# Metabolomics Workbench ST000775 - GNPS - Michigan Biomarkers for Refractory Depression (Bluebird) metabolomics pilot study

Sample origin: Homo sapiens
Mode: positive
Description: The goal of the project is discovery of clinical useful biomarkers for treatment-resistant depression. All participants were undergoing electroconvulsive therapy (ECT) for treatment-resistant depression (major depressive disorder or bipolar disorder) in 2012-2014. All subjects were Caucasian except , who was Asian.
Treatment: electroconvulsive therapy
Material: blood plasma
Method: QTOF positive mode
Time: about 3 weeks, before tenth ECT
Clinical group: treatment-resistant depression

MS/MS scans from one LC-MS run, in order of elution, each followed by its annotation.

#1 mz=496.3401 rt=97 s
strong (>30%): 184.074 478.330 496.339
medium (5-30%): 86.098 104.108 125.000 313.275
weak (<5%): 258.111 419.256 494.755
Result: [M+H]+ of LPC 16:0, C24H50NO7P (rule-based lipid annotation).
Peak assignments: 496.339 C24H51NO7P+ precursor; 478.330 C24H49NO6P+ (H2O lost); 313.275 C19H37O3+; 258.111 C8H21NO6P+; 184.074 C5H15NO4P+; 125.000 C2H6O4P+; 104.108 C5H14NO+; 86.098 C5H12N+

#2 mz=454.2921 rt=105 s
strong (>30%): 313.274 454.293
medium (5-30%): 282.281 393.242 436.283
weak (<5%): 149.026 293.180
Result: [M+H]+ of LPE 16:0, C21H44NO7P (rule-based lipid annotation).
Peak assignments: 454.293 C21H45NO7P+ precursor; 436.283 C21H43NO6P+ (H2O lost); 393.242 C19H38O6P+ (C2H7NO lost); 313.274 C19H37O3+; 282.281 C18H36NO+

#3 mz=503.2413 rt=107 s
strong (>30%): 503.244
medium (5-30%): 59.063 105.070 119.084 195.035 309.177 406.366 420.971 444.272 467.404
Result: No confident match or formula.

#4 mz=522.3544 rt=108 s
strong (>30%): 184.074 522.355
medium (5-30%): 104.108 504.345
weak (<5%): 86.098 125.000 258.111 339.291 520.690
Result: lysophosphatidylcholine; LPC 18:1; C26H52NO7P; [M+H]+.
Peak assignments: 522.355 C26H53NO7P+ precursor; 504.345 C26H51NO6P+ (H2O lost); 339.291 C21H39O3+; 184.074 C5H15NO4P+; 125.000 C2H6O4P+; 104.108 C5H14NO+; 86.098 C5H12N+

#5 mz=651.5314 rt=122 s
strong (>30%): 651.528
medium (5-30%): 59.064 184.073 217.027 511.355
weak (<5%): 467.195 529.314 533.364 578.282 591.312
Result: Unassigned.

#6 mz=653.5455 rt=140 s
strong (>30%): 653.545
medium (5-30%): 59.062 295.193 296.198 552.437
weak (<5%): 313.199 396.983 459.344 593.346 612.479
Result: The ion is C38H73N2O6+. This ion alone may not settle the call. (p = 0.91).
Peak assignments: 653.545 C38H73N2O6+ precursor; 552.437 C33H60O6+•; 459.344 C24H47N2O6+; 296.198 C17H28O4+•; 295.193 C17H27O4+

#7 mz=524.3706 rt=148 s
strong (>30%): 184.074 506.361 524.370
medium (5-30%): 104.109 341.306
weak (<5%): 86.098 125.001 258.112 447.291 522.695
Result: Fragments are those of a lysophosphatidylcholine. Mass fits LPC 18:0, C26H54NO7P, as [M+H]+. Branching and the place of the chain on the backbone are not determined.
Peak assignments: 524.370 C26H55NO7P+ precursor; 506.361 C26H53NO6P+ (H2O lost); 341.306 C21H41O3+; 184.074 C5H15NO4P+; 125.001 C2H6O4P+

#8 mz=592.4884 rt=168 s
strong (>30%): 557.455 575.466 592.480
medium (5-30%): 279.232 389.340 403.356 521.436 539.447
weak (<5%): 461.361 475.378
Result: C36H66NO5+; most likely C36H62O5 as [M+NH4]+. No structure assigned. (p = 0.93).
Peak assignments: 575.466 C36H63O5+ (NH3 lost); 557.455 C36H61O4+ (H2O + NH3 lost); 539.447 C36H59O3+ (2 H2O + NH3 lost); 521.436 C36H57O2+ (H9NO3 lost); 475.378 C30H51O4+; 461.361 C29H49O4+; 403.356 C27H47O2+; 279.232 C18H31O2+

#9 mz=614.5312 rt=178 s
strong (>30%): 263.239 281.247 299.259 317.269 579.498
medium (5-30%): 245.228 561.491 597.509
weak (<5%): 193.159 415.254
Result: C36H72NO6+; most likely C36H68O6 as [M+NH4]+. No structure assigned. (p = 0.91).
Peak assignments: 597.509 C36H69O6+ (NH3 lost); 579.498 C36H67O5+ (H2O + NH3 lost); 561.491 C36H65O4+ (2 H2O + NH3 lost); 317.269 C18H37O4+; 299.259 C18H35O3+; 281.247 C18H33O2+; 263.239 C18H31O+; 245.228 C18H29+

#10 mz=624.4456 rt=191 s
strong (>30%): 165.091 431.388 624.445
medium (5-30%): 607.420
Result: C35H62NO8+; most likely C35H58O8 as [M+NH4]+. No structure assigned. Class: Prenol lipids. (p = 1.00).
Peak assignments: 624.445 C35H62NO8+ precursor; 607.420 C35H59O8+ (NH3 lost); 431.388 C29H51O2+; 165.091 C10H13O2+
Ranked candidates for C35H58O8 [M+NH4]+: Cc1c(C)c2c(c(C)c1OC1OC(C(=O)O)C(O)C(O)C1O)CCC(C)(CCCC(C)CCCC(C)CCCC(C)C)O2 (in silico), p=23%; none of these, p=77%

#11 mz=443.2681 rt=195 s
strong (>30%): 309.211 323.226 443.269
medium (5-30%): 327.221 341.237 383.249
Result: Unknown.

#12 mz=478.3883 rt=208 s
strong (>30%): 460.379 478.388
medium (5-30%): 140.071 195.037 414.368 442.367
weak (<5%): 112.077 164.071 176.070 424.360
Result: The ion is C29H52NO4+. (p = 0.99).
Peak assignments: 478.388 C29H52NO4+ precursor; 460.379 C29H50NO3+ (H2O lost); 442.367 C29H48NO2+ (2 H2O lost); 424.360 C29H46NO+ (3 H2O lost); 176.070 C10H10NO2+; 164.071 C9H10NO2+; 140.071 C7H10NO2+
